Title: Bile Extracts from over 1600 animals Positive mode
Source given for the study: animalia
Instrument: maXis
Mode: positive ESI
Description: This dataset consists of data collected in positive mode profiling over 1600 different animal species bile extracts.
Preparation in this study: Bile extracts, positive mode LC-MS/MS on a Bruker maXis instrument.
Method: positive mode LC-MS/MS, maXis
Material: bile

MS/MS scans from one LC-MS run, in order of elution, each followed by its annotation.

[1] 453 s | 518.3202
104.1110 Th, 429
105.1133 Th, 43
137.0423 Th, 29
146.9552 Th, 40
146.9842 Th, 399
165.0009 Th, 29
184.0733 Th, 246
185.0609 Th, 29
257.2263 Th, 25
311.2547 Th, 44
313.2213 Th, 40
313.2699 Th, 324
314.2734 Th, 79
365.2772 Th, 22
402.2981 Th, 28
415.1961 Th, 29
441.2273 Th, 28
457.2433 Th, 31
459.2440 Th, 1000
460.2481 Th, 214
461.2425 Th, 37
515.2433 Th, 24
Lipid LPC 16:0 (C24H50NO7P, [M+Na]+); chains and positions are not fixed.
Fragment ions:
  m/z 459.2440 C21H41NaO7P+ (C3H9N lost)
  m/z 311.2547 C17H36NaO3+
  m/z 146.9842 C4H4O4P+

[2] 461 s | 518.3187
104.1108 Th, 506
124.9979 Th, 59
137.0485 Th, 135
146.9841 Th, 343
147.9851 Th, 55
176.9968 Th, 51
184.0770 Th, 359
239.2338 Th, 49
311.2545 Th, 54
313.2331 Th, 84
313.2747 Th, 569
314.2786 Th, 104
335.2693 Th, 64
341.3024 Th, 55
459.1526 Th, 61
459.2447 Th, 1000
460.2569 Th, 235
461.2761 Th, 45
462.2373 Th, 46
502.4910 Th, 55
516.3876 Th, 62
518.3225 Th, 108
Lipid LPC 16:0 (C24H50NO7P, [M+Na]+); chains and positions are not fixed.
Fragment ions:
  m/z 518.3225 C24H50NNaO7P+ (precursor)
  m/z 459.2447 C21H41NaO7P+ (C3H9N lost)
  m/z 341.3024 C21H41O3+
  m/z 313.2747 C19H37O3+
  m/z 311.2545 C17H36NaO3+
  m/z 184.0770 C12H10NO+
  m/z 146.9841 C4H4O4P+

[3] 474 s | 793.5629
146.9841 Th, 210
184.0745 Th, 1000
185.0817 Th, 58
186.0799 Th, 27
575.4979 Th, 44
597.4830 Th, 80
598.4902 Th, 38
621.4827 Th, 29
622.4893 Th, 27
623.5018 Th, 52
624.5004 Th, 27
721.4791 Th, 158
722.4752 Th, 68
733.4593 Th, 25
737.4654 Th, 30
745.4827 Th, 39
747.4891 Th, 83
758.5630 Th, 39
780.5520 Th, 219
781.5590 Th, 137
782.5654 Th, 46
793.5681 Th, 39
Not annotated.

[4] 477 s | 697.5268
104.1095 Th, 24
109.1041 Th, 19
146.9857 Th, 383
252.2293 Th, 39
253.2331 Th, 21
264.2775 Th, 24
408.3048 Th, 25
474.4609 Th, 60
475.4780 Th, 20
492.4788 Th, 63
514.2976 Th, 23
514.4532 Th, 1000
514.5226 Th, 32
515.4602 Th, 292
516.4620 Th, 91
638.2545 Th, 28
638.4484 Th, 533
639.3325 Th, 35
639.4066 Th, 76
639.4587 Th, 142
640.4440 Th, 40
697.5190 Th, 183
Ion C37H75N2NaO6P+, likely [M+Na]+ of C37H75N2O6P; structure open.
Fragment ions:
  m/z 697.5190 C37H75N2NaO6P+ (precursor)
  m/z 638.4484 C34H66NNaO6P+ (C3H9N lost)
  m/z 474.4609 C30H61NNaO+
  m/z 146.9857 C4H4O4P+

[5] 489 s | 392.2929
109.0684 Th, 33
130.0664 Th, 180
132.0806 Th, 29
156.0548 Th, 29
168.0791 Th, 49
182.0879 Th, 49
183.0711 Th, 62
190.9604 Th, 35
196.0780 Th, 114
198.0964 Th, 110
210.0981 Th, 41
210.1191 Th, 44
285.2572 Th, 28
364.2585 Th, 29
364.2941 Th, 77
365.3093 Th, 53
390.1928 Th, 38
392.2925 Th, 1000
Not annotated.

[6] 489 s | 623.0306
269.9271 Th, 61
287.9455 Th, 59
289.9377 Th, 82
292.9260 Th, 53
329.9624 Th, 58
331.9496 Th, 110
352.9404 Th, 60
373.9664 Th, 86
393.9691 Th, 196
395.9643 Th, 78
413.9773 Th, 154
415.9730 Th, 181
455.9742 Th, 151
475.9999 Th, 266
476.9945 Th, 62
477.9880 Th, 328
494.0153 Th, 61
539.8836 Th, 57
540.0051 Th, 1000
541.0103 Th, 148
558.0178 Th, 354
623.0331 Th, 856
Not annotated.

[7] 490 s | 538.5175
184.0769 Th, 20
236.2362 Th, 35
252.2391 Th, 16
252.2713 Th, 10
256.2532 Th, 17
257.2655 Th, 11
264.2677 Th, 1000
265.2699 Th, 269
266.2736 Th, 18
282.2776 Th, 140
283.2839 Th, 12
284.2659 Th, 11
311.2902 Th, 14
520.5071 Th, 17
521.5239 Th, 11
Lipid: Cer 18:1;O2/16:0 (C34H67NO3, [M+H]+). Double-bond positions are not determined.
Fragment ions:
  m/z 282.2776 C18H36NO+
  m/z 264.2677 C18H34N+

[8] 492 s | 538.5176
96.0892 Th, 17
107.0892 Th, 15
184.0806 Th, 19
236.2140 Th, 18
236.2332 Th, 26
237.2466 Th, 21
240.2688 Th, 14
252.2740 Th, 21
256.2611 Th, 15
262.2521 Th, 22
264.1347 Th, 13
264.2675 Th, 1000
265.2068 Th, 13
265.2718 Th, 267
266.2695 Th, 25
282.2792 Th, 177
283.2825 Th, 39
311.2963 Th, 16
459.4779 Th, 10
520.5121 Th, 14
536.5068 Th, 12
Fragments are those of a ceramide. Mass fits Cer 18:1;O2/16:0, C34H67NO3, as [M+H]+.
Fragment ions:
  m/z 282.2792 C18H36NO+
  m/z 264.2675 C18H34N+

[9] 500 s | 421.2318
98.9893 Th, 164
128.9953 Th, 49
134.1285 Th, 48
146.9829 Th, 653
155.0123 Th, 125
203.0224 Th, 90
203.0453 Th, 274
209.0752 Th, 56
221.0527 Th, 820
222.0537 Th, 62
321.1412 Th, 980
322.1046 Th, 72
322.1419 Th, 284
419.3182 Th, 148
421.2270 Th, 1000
C18H39O7P, seen as [M+Na]+. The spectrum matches Tri(butoxyethyl)phosphate, CCCCOCCOP(=O)(OCCOCCCC)OCCOCCCC (MSI level 2). Stereochemistry is not determined. Belongs to Organic acids and derivatives / Organic phosphoric acids and derivatives.
Fragment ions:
  m/z 321.1412 C12H27NaO6P+

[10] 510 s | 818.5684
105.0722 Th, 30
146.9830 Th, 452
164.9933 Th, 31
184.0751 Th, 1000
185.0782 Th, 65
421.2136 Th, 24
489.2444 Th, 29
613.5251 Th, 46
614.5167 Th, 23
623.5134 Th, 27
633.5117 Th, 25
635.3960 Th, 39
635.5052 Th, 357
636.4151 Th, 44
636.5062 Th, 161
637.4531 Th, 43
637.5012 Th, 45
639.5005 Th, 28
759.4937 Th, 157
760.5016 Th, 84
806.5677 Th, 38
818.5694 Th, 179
Ion formula C45H82NNaO8P+; adduct and structure open. Likely class: Glycerophospholipids.
Fragment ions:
  m/z 818.5694 C45H82NNaO8P+ (precursor)
  m/z 759.4937 C42H73NaO8P+ (C3H9N lost)

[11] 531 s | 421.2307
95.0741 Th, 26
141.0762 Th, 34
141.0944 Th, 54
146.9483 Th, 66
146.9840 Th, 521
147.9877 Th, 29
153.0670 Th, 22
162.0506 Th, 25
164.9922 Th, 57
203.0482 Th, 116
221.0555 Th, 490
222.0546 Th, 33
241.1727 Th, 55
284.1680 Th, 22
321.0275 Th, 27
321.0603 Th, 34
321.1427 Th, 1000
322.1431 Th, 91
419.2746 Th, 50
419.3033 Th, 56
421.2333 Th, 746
Ion C18H39NaO7P+, likely [M+Na]+ of C18H39O7P; structure open. Likely class: Organic phosphoric acids and derivatives.
Fragment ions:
  m/z 421.2333 C18H39NaO7P+ (precursor)
  m/z 321.1427 C12H27NaO6P+
  m/z 164.9922 C2H7NaO5P+
  m/z 146.9840 C4H4O4P+
Possible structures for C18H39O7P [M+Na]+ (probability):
  Tri(butoxyethyl)phosphate, CCCCOCCOP(=O)(OCCOCCCC)OCCOCCCC: 17%
  something else: 83%

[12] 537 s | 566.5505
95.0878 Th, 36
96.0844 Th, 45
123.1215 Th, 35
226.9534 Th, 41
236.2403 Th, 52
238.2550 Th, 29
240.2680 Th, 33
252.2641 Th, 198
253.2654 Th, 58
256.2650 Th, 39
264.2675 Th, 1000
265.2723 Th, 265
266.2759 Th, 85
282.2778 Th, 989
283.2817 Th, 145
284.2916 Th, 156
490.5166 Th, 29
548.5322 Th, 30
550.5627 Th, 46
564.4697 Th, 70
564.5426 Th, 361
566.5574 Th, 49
Cer 18:1;O2/18:0, C36H71NO3, [M+H]+; ceramide by its class-specific fragments.
Fragment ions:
  m/z 566.5574 C36H72NO3+ (precursor)
  m/z 282.2778 C18H36NO+
  m/z 264.2675 C18H34N+
  m/z 236.2403 C16H30N+

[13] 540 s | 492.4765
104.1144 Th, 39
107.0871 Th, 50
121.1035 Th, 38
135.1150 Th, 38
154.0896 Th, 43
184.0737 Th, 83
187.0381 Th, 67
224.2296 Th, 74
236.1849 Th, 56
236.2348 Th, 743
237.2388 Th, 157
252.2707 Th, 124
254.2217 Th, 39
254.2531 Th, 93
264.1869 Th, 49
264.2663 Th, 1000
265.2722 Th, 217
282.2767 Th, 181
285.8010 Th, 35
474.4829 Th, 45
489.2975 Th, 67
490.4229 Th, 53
[M+H-H2O]+ of Cer 32:1;O2, C32H63NO3 (rule-based lipid annotation).
Fragment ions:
  m/z 282.2767 C18H36NO+
  m/z 264.2663 C18H34N+
  m/z 252.2707 C17H34N+
  m/z 107.0871 C8H11+

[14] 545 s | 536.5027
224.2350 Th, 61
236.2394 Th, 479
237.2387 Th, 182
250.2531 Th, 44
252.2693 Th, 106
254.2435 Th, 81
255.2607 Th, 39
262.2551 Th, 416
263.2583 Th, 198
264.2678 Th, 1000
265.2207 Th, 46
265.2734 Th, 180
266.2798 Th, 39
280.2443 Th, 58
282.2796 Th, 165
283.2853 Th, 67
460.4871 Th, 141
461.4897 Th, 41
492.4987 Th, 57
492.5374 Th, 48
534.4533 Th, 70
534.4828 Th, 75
Level 3: Cer 34:2;O2 | C34H65NO3 | [M+H]+.
Fragment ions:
  m/z 460.4871 C32H62N+ (C2H4O3 lost)
  m/z 282.2796 C18H36NO+
  m/z 264.2678 C18H34N+
  m/z 262.2551 C18H32N+
  m/z 252.2693 C17H34N+
  m/z 250.2531 C17H32N+
  m/z 236.2394 C16H30N+
  m/z 224.2350 C15H30N+

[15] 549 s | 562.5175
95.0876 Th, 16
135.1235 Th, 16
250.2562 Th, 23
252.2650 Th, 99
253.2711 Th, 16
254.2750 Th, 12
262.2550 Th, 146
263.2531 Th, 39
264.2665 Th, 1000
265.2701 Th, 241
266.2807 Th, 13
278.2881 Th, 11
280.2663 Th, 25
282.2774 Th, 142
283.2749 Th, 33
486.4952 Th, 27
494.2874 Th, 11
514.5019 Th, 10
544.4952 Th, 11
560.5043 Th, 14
Level 3: Cer 18:1;O2/18:2 | C36H67NO3 | [M+H]+. Double-bond positions are not determined.
Fragment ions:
  m/z 282.2774 C18H36NO+
  m/z 264.2665 C18H34N+
  m/z 262.2550 C18H32N+

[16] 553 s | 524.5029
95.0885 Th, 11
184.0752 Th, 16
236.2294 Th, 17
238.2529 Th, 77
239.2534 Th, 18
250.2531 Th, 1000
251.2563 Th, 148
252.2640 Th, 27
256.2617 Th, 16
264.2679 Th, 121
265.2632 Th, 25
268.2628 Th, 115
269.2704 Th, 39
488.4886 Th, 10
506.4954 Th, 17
Ion C33H66NO3+, likely [M+H]+ of C33H65NO3; structure open. Likely class: Sphingolipids.
Fragment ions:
  m/z 268.2628 C17H34NO+
  m/z 264.2679 C18H34N+
  m/z 250.2531 C17H32N+
  m/z 238.2529 C16H32N+

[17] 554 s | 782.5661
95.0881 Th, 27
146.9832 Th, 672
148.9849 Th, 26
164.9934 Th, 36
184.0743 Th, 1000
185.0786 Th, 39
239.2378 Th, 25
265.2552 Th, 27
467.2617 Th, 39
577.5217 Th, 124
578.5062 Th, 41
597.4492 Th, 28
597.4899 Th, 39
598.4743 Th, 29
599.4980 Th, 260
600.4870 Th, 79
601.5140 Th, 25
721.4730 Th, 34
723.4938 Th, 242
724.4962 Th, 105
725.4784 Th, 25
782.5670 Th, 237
Ion formula C42H82NNaO8P+; adduct and structure open. Likely class: Glycerophospholipids.
Fragment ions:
  m/z 782.5670 C42H82NNaO8P+ (precursor)
  m/z 723.4938 C39H73NaO8P+ (C3H9N lost)

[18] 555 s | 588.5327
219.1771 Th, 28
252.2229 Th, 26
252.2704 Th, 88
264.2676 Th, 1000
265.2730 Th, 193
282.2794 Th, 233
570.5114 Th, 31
Ion C38H70NO3+, likely [M+H]+ of C38H69NO3; structure open. Likely class: Sphingolipids.
Fragment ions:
  m/z 282.2794 C18H36NO+
  m/z 264.2676 C18H34N+
  m/z 252.2704 C17H34N+

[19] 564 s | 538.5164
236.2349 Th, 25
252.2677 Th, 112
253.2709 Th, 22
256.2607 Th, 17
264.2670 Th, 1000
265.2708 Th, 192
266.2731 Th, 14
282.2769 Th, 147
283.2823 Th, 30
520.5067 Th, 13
Head-group and chain ions give ceramide: Cer 18:1;O2/16:0, C34H67NO3, [M+H]+. Double-bond positions are not determined.
Fragment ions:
  m/z 282.2769 C18H36NO+
  m/z 264.2670 C18H34N+
  m/z 252.2677 C17H34N+

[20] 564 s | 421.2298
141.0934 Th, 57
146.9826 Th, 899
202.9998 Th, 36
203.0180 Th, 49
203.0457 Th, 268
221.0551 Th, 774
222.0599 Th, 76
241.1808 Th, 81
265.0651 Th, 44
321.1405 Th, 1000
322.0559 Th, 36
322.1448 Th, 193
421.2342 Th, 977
Ion C18H39NaO7P+, likely [M+Na]+ of C18H39O7P; structure open. Likely class: Organic phosphoric acids and derivatives.
Fragment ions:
  m/z 421.2342 C18H39NaO7P+ (precursor)
  m/z 321.1405 C12H27NaO6P+
  m/z 241.1808 C14H25O3+
Possible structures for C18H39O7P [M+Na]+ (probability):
  Tri(butoxyethyl)phosphate, CCCCOCCOP(=O)(OCCOCCCC)OCCOCCCC: 17%
  something else: 83%

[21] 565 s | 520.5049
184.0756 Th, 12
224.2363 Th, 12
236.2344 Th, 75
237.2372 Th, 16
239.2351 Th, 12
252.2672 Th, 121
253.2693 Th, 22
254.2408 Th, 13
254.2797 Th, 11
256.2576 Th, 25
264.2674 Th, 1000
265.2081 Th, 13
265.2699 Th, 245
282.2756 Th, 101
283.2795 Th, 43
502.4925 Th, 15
Level 3: Cer 18:1;O2/16:0 | C34H67NO3 | [M+H-H2O]+.
Fragment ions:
  m/z 264.2674 C18H34N+
  m/z 252.2672 C17H34N+

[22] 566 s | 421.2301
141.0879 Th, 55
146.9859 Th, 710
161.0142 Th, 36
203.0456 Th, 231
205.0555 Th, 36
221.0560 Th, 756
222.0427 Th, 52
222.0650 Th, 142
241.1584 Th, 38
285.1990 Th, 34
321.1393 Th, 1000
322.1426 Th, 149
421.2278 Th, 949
[M+Na]+ of Tri(butoxyethyl)phosphate (C18H39O7P); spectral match. C(CCC)OCCOP(=O)(OCCOCCCC)OCCOCCCC. Compound class: Organic phosphoric acids and derivatives.
Fragment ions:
  m/z 146.9859 C4H4O4P+
  m/z 141.0879 C6H14NaO2+

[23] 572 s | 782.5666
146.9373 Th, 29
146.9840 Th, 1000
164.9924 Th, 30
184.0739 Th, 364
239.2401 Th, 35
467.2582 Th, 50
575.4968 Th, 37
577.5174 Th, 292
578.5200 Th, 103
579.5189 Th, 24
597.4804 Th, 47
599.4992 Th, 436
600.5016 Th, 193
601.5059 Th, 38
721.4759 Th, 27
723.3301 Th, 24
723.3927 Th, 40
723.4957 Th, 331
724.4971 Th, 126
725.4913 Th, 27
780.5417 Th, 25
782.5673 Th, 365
Ion formula C42H82NNaO8P+; adduct and structure open. Likely class: Glycerophospholipids.
Fragment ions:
  m/z 782.5673 C42H82NNaO8P+ (precursor)
  m/z 723.4957 C39H73NaO8P+ (C3H9N lost)
  m/z 146.9840 C4H4O4P+

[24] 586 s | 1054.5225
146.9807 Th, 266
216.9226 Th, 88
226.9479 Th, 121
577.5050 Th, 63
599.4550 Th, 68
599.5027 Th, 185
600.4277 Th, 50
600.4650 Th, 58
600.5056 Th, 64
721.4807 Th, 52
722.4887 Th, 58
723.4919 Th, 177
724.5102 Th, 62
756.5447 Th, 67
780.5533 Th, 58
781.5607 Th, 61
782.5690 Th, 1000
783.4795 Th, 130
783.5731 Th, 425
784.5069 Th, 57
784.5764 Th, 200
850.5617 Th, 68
No confident match or formula.

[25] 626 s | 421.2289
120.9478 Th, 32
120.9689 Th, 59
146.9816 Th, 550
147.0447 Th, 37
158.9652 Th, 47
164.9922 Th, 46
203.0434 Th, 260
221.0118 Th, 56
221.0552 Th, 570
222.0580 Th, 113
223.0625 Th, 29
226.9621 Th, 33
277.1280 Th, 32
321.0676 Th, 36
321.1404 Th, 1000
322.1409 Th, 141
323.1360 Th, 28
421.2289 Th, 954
Ion formula C18H39NaO7P+; adduct and structure open. Likely class: Organic phosphoric acids and derivatives.
Fragment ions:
  m/z 421.2289 C18H39NaO7P+ (precursor)
  m/z 321.1404 C12H27NaO6P+
  m/z 203.0434 C6H13NaO4P+
  m/z 164.9922 C2H7NaO5P+
  m/z 146.9816 C2H5NaO4P+
  m/z 120.9689 C2H2O4P+
